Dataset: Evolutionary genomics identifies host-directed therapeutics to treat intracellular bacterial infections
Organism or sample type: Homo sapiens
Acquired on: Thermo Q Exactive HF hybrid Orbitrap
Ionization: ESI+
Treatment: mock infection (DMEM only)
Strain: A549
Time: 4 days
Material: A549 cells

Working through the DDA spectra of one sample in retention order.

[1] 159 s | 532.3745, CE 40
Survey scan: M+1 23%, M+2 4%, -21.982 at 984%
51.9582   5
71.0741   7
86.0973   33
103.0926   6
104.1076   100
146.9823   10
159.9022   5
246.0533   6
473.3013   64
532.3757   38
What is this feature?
C26H56NO6P, seen as [M+Na]+: LPC O-18:0.
Annotated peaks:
86.0973 = C5H12N+
104.1076 = C5H14NO+
146.9823 = C2H5NaO4P+
532.3757 = C26H56NNaO6P+ precursor

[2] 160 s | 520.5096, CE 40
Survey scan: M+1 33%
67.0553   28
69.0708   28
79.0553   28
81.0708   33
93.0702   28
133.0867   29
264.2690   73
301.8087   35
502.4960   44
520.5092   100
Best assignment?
ceramide; Cer 18:1;O2/16:0; C34H67NO3; [M+H-H2O]+.
Annotated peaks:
67.0553 = C5H7+
69.0708 = C5H9+
79.0553 = C6H7+
81.0708 = C6H9+
93.0702 = C7H9+
520.5092 = C34H66NO2+ precursor

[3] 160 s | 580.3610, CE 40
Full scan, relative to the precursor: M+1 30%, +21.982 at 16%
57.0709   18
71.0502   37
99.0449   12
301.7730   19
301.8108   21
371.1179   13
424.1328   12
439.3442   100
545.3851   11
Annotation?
Ion formula C28H55NO9P+; adduct and structure open. Class: Glycerophospholipids.
Annotated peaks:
57.0709 = C4H9+
71.0502 = C4H7O+
99.0449 = C5H7O2+
439.3442 = C26H47O5+

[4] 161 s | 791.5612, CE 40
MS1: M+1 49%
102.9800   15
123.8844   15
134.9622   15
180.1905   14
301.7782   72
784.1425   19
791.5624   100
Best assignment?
Not annotated.

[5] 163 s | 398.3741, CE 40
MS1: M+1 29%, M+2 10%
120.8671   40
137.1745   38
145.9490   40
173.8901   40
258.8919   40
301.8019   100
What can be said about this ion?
No confident match or formula.

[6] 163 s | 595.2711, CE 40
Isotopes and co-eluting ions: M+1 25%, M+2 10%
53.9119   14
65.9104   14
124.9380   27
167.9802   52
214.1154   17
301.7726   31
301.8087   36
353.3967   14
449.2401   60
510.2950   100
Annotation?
No annotation.

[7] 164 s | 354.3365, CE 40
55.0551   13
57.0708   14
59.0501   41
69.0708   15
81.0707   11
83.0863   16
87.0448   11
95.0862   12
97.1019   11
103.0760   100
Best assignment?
Ion formula C22H44NO2+; adduct and structure open.
Annotated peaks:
55.0551 = C4H7+
57.0708 = C4H9+
59.0501 = C3H7O+
69.0708 = C5H9+
81.0707 = C6H9+
83.0863 = C6H11+
87.0448 = C4H7O2+
95.0862 = C7H11+
97.1019 = C7H13+
103.0760 = C5H11O2+

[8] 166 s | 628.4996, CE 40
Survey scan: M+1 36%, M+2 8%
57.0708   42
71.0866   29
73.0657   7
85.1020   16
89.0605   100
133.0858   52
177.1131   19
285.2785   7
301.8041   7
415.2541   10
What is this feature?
C32H70NO10+; most likely C32H66O10 as [M+NH4]+. No structure assigned.
Annotated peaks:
57.0708 = C4H9+
71.0866 = C5H11+
73.0657 = C4H9O+
85.1020 = C6H13+
89.0605 = C4H9O2+
133.0858 = C6H13O3+
177.1131 = C8H17O4+
Possible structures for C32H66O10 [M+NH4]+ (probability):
0.50 CCCCCCCCCCCCCCOCCOCCOCCOCCOCCOCCOCCOCCOCCO
0.50 other

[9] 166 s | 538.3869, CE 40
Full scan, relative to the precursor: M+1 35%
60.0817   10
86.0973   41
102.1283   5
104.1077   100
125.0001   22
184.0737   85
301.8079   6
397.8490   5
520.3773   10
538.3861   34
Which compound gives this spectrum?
LPC 19:0, C27H56NO7P, [M+H]+; lysophosphatidylcholine by its class-specific fragments.
Annotated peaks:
60.0817 = C3H10N+
86.0973 = C5H12N+
102.1283 = C6H16N+
104.1077 = C5H14NO+
125.0001 = C2H6O4P+
184.0737 = C5H15NO4P+
538.3861 = C27H57NO7P+ precursor

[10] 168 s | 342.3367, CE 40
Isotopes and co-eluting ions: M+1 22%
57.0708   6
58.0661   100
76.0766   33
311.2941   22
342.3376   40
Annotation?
C21H44NO2+; most likely C21H43NO2 as [M+H]+. No structure assigned. Class: Fatty Acyls.
Annotated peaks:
57.0708 = C4H9+
58.0661 = C3H8N+
76.0766 = C3H10NO+
342.3376 = C21H44NO2+ precursor
Possible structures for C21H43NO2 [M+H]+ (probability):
0.07 N-(2-hydroxyethyl)-N-methyloctadecanamide, CCCCCCCCCCCCCCCCCC(=O)N(C)CCO
0.03 2-(methylamino)ethyl octadecanoate, CCCCCCCCCCCCCCCCCC(=O)OCCNC
0.90 other

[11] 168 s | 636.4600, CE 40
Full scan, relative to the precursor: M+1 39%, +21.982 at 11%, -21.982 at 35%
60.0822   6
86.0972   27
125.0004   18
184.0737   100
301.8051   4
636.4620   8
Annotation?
Fragments are those of a phosphatidylcholine. Mass fits PC 25:0, C33H66NO8P, as [M+H]+.
Annotated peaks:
86.0972 = C5H12N+
125.0004 = C2H6O4P+
184.0737 = C5H15NO4P+
636.4620 = C33H67NO8P+ precursor

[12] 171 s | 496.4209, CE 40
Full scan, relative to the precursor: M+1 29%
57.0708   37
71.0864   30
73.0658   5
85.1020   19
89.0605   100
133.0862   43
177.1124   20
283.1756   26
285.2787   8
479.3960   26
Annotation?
C26H58NO7+; most likely C26H54O7 as [M+NH4]+. No structure assigned.
Annotated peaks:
57.0708 = C4H9+
71.0864 = C5H11+
73.0658 = C4H9O+
85.1020 = C6H13+
479.3960 = C26H55O7+ (NH3 lost)
Possible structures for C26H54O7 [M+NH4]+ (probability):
0.55 3,6,9,12,15,18-Hexaoxadotriacontan-1-ol, CCCCCCCCCCCCCCOCCOCCOCCOCCOCCOCCO
0.45 other

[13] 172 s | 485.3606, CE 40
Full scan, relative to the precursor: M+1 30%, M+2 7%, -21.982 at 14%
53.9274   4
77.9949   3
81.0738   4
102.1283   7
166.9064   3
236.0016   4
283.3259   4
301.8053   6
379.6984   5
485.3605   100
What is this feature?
No confident match or formula.

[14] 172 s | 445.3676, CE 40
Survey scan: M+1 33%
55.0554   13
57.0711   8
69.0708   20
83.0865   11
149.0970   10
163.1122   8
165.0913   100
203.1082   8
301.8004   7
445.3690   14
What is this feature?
Ion formula C29H49O3+; adduct and structure open.
Annotated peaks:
55.0554 = C4H7+
57.0711 = C4H9+
69.0708 = C5H9+
83.0865 = C6H11+
149.0970 = C10H13O+
163.1122 = C11H15O+
165.0913 = C10H13O2+
203.1082 = C13H15O2+
445.3690 = C29H49O3+ precursor

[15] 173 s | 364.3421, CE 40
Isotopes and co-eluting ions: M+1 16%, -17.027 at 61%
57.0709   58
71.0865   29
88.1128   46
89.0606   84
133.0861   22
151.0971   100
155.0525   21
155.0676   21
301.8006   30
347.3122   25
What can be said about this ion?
Ion formula C20H46NO4+; adduct and structure open. Class: Organooxygen compounds.
Annotated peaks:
57.0709 = C4H9+
71.0865 = C5H11+
151.0971 = C6H15O4+

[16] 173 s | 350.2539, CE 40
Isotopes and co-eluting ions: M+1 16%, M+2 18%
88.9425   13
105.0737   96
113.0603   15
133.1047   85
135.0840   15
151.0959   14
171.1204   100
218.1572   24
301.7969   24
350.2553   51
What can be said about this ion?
No confident match or formula.

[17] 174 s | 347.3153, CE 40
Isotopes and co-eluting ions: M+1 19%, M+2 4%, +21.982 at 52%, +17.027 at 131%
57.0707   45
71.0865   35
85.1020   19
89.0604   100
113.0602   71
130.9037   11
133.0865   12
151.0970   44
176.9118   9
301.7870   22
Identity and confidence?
Ion formula C20H43O4+; adduct and structure open. Possibly an in-source product of 15.
Annotated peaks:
57.0707 = C4H9+
71.0865 = C5H11+
85.1020 = C6H13+
113.0602 = C6H9O2+
151.0970 = C6H15O4+

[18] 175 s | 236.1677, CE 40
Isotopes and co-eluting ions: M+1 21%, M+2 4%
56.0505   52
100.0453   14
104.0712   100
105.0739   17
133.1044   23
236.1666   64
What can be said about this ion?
Unknown.

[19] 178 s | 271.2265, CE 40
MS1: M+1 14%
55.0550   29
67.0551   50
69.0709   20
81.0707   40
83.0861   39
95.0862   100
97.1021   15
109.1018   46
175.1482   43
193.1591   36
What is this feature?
Ion formula C16H31O3+; adduct and structure open.
Annotated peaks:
55.0550 = C4H7+
67.0551 = C5H7+
69.0709 = C5H9+
81.0707 = C6H9+
83.0861 = C6H11+
95.0862 = C7H11+
97.1021 = C7H13+
109.1018 = C8H13+
175.1482 = C13H19+ (C3H12O3 lost)
193.1591 = C13H21O+ (C3H10O2 lost)

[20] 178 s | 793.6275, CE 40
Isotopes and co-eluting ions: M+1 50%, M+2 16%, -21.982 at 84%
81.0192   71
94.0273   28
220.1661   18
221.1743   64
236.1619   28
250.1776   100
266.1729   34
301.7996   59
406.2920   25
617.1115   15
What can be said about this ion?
Not annotated.

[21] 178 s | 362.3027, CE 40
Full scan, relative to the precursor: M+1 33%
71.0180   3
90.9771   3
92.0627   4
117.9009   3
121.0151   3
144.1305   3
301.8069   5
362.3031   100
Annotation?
Unassigned.

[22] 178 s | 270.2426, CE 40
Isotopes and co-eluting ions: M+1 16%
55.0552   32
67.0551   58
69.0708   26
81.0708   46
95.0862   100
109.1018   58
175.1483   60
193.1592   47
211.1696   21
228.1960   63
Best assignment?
Ion formula C16H32NO2+; adduct and structure open.
Annotated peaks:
55.0552 = C4H7+
67.0551 = C5H7+
69.0708 = C5H9+
81.0708 = C6H9+
95.0862 = C7H11+
109.1018 = C8H13+
175.1483 = C13H19+ (C3H13NO2 lost)
193.1592 = C13H21O+ (C3H11NO lost)
211.1696 = C13H23O2+ (C3H9N lost)

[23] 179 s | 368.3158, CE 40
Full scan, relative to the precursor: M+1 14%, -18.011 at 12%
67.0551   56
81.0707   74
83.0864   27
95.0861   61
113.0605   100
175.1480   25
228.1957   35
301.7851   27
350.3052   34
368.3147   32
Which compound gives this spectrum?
Ion formula C22H42NO3+; adduct and structure open.
Annotated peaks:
67.0551 = C5H7+
81.0707 = C6H9+
83.0864 = C6H11+
95.0861 = C7H11+
113.0605 = C6H9O2+
368.3147 = C22H42NO3+ precursor

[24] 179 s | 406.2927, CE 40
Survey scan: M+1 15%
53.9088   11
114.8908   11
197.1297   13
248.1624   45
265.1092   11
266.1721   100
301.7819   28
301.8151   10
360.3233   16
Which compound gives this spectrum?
No confident match or formula.

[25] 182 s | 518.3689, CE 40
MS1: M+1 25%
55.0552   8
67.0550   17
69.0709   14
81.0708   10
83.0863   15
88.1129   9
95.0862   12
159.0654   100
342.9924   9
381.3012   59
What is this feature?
C27H52NO8+; most likely C27H48O8 as [M+NH4]+. No structure assigned.
Annotated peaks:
55.0552 = C4H7+
67.0550 = C5H7+
69.0709 = C5H9+
81.0708 = C6H9+
83.0863 = C6H11+
95.0862 = C7H11+
159.0654 = C7H11O4+
381.3012 = C23H41O4+
Possible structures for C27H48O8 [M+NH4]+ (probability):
0.45 2,3-diacetyloxypropyl 12-acetyloxyoctadecanoate, CCCCCCC(CCCCCCCCCCC(=O)OCC(COC(C)=O)OC(C)=O)OC(C)=O
0.07 1,3-diacetyloxypropan-2-yl 12-acetyloxyoctadecanoate, CCCCCCC(CCCCCCCCCCC(=O)OC(COC(C)=O)COC(C)=O)OC(C)=O
0.06 CCCCCCCC(CCCCCCCCCC(=O)OCC(COC(C)=O)OC(C)=O)OC(C)=O
0.04 2,3-diacetyloxypropyl 9-acetyloxyoctadecanoate, CCCCCCCCCC(CCCCCCCC(=O)OCC(COC(C)=O)OC(C)=O)OC(C)=O
0.03 1,3-diacetyloxypropan-2-yl 10-acetyloxyoctadecanoate, CCCCCCCCC(CCCCCCCCC(=O)OC(COC(C)=O)COC(C)=O)OC(C)=O
0.35 other

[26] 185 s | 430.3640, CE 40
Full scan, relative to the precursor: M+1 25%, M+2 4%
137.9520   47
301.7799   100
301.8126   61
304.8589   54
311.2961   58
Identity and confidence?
No confident match or formula.

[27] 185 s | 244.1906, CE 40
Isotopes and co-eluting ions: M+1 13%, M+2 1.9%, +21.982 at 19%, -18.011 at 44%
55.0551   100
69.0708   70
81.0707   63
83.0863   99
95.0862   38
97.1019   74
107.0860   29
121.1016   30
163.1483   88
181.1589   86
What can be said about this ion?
Ion formula C13H26NO3+; adduct and structure open.
Annotated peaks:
55.0551 = C4H7+
69.0708 = C5H9+
81.0707 = C6H9+
83.0863 = C6H11+
95.0862 = C7H11+
97.1019 = C7H13+
107.0860 = C8H11+
121.1016 = C9H13+
163.1483 = C12H19+ (CH7NO3 lost)
181.1589 = C12H21O+ (CH5NO2 lost)
Possible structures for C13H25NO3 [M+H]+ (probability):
0.11 13-amino-13-oxotridecanoic acid, NC(=O)CCCCCCCCCCCC(=O)O (in silico)
0.89 other

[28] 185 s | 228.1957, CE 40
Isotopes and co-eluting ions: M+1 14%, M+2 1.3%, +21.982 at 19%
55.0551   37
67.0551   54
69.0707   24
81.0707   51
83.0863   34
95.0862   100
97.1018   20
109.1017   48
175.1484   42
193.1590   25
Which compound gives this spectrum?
Ion formula C13H26NO2+; adduct and structure open.
Annotated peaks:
55.0551 = C4H7+
67.0551 = C5H7+
69.0707 = C5H9+
81.0707 = C6H9+
83.0863 = C6H11+
95.0862 = C7H11+
97.1018 = C7H13+
109.1017 = C8H13+
175.1484 = C13H19+ (2 H2O + NH3 lost)
193.1590 = C13H21O+ (H2O + NH3 lost)

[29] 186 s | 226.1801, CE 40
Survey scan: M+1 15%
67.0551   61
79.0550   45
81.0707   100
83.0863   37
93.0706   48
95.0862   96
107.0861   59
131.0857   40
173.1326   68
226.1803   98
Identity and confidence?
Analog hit: Brassylic acid | O=C(O)CCCCCCCCCCCC(=O)O | [M+H-H2O]+ | delta -0.9840 | +HN -O. 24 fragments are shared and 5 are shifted. Ion formula C13H24NO2+. The link is tentative.
Annotated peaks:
79.0550 = C6H7+
81.0707 = C6H9+
83.0863 = C6H11+
93.0706 = C7H9+
95.0862 = C7H11+
107.0861 = C8H11+
131.0857 = C10H11+ (C3H13NO2 lost)
173.1326 = C13H17+ (2 H2O + NH3 lost)
226.1803 = C13H24NO2+ precursor

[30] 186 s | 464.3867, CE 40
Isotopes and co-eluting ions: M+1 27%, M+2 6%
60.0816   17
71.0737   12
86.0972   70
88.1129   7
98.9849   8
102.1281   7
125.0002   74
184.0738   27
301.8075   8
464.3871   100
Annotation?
Ion formula C25H55NO4P+; adduct and structure open.
Annotated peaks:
60.0816 = C3H10N+
86.0972 = C5H12N+
88.1129 = C5H14N+
98.9849 = H4O4P+
102.1281 = C6H16N+
125.0002 = C2H6O4P+
184.0738 = C5H15NO4P+
464.3871 = C25H55NO4P+ precursor
